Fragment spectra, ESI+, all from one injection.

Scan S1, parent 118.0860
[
(55.935,0.19)
(56.049,0.10) (C3H6N+ (C2H6O2 lost))
(57.934,0.12)
(58.065,1.00) (C3H8N+ (C2H4O2 lost))
]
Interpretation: Composition C5H12NO2+; not identified further. (p = 1.00). It comes off at 0.4 min.

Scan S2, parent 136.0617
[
(53.013,0.16) (C2HN2+ (C3H5N3 lost))
(55.029,0.27) (C2H3N2+ (C3H3N3 lost))
(63.022,0.04)
(65.013,1.00) (C3HN2+ (C2H5N3 lost))
(66.019,0.35)
(67.026,0.14)
]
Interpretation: Composition C5H6N5+; not identified further. May be an in-source fragment. (p = 1.00). It comes off at 0.5 min.

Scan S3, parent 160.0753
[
(50.014,0.43)
(50.942,0.08)
(51.022,0.58) (C4H3+)
(55.934,0.08)
(63.022,0.06) (C5H3+ (C5H7NO lost))
(64.031,0.07)
(75.021,0.07)
(76.029,0.04)
(77.039,1.00) (C6H5+ (C4H5NO lost))
(78.040,0.20)
(86.014,0.03)
(89.039,0.56) (C7H5+ (C3H5NO lost))
(93.054,0.08)
(102.045,0.09)
(103.053,0.20) (C8H7+ (C2H3NO lost))
(113.036,0.14)
(115.053,0.19) (C9H7+ (CH3NO lost))
(117.056,0.06)
(130.064,0.04)
(131.070,0.06)
]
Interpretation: Composition C10H10NO+; not identified further. (p = 1.00). It comes off at 0.5 min.

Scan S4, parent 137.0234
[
(51.023,1.00) (C4H3+ (C3H2O3 lost))
(54.035,0.12)
(55.935,0.37)
(61.006,0.34)
(62.016,0.19)
(63.022,0.04) (C5H3+ (C2H2O3 lost))
(73.007,0.04)
(74.013,0.38)
]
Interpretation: Composition C7H5O3+; not identified further. (p = 0.99). It comes off at 0.8 min.
Candidates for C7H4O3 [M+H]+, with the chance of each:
1,3-benzodioxol-2-one, O=c1oc2ccccc2o1: 0.05
7,8-dioxabicyclo[4.2.0]octa-1(6),2,4-triene-3-carbaldehyde, O=Cc1ccc2ooc2c1: 0.03
1,2-benzodioxol-3-one, O=c1ooc2ccccc12: 0.03
7-oxabicyclo[4.1.0]hepta-1,3,5-triene-2-carboxylic acid, O=C(O)c1cccc2c1O2: 0.03
something else: 0.86

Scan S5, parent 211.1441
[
(51.023,0.11) (C4H3+)
(54.048,0.03)
(55.018,0.08) (C3H3O+)
(57.052,0.05)
(68.031,0.05)
(70.065,1.00) (C4H8N+)
(78.034,0.07) (C5H4N+)
(97.075,0.07) (C5H9N2+)
(108.042,0.10)
(121.075,0.09) (C7H9N2+ (C4H10O2 lost))
]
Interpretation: Likely formula C11H18N2O2 ([M+H]+, ion C11H19N2O2+). (p = 0.93). It comes off at 1.2 min.
Candidates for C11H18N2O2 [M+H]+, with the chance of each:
Cyclo(proline-leucine), CC(C)CC1NC(=O)C2CCCN2C1=O: 0.49
something else: 0.51

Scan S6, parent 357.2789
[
(53.038,0.10) (C4H5+)
(55.054,1.00) (C4H7+)
(56.057,0.12)
(65.038,0.13) (C5H5+)
(67.054,0.69) (C5H7+)
(68.060,0.06)
(69.072,0.07)
(71.048,0.08) (C4H7O+)
(73.063,0.05) (C4H9O+)
(77.038,0.35) (C6H5+)
(78.041,0.09)
(79.054,0.95) (C6H7+)
(80.058,0.07)
(81.070,0.41) (C6H9+)
(83.085,0.05) (C6H11+)
(85.064,0.06) (C5H9O+)
(91.055,0.90) (C7H7+)
(92.056,0.09)
(93.070,0.56) (C7H9+)
(95.084,0.34) (C7H11+)
(103.052,0.12) (C8H7+)
(104.065,0.07)
(105.069,0.61) (C8H9+)
(106.073,0.10)
(107.083,0.16)
(109.103,0.07)
(115.053,0.10) (C9H7+)
(117.068,0.05) (C9H9+)
(120.090,0.04)
(121.063,0.05) (C8H9O+)
(131.083,0.09)
(132.041,0.05)
(132.093,0.07)
(133.103,0.06)
(144.960,0.05)
(145.096,0.05)
]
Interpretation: Best ion formula, uncertain: C24H37O2+. (p = 0.56). It comes off at 2.1 min.

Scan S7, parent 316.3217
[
(55.054,0.22) (C4H7+)
(57.069,1.00) (C4H9+)
(58.066,0.05)
(66.987,0.07)
(70.064,0.38)
(77.039,0.06)
(88.077,0.18)
(91.040,0.07)
(91.050,0.07)
(106.089,0.06)
(154.066,0.04)
(159.091,0.07)
(171.845,0.04)
(172.108,0.04)
(199.087,0.06)
(219.085,0.16)
]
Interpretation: Composition C19H42NO2+; not identified further. (p = 0.98). It comes off at 2.2 min.

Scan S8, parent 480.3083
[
(55.054,1.00) (C4H7+)
(56.056,0.18)
(57.035,0.21) (C3H5O+)
(57.070,0.30) (C4H9+)
(58.067,0.07)
(62.062,0.15)
(65.037,0.09)
(67.054,0.22) (C5H7+)
(69.069,0.76) (C5H9+)
(71.084,0.10) (C5H11+)
(72.048,0.03)
(80.972,0.11) (H2O3P+)
(81.071,0.19)
(83.086,0.44) (C6H11+)
(91.053,0.04)
(93.068,0.06) (C7H9+)
(95.083,0.13)
(97.068,0.10)
(98.983,0.36) (H4O4P+)
(99.070,0.08)
(100.984,0.04)
(124.010,0.04)
(132.057,0.07)
(134.091,0.06)
(148.108,0.03)
(159.973,0.03)
(215.953,0.04)
(216.967,0.03)
(247.974,0.05)
(267.053,0.06)
(274.314,0.08)
(281.042,0.09)
(298.121,0.04)
]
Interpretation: Composition C23H47NO7P+; not identified further. Class: Glycerophospholipids. (p = 0.99). It comes off at 2.3 min.

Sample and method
Source: Antarctic bacteria
Acquired on: Agilent QTOF
Sample: treatment: lipopolysaccharide (LPS); medium: CGA
Title: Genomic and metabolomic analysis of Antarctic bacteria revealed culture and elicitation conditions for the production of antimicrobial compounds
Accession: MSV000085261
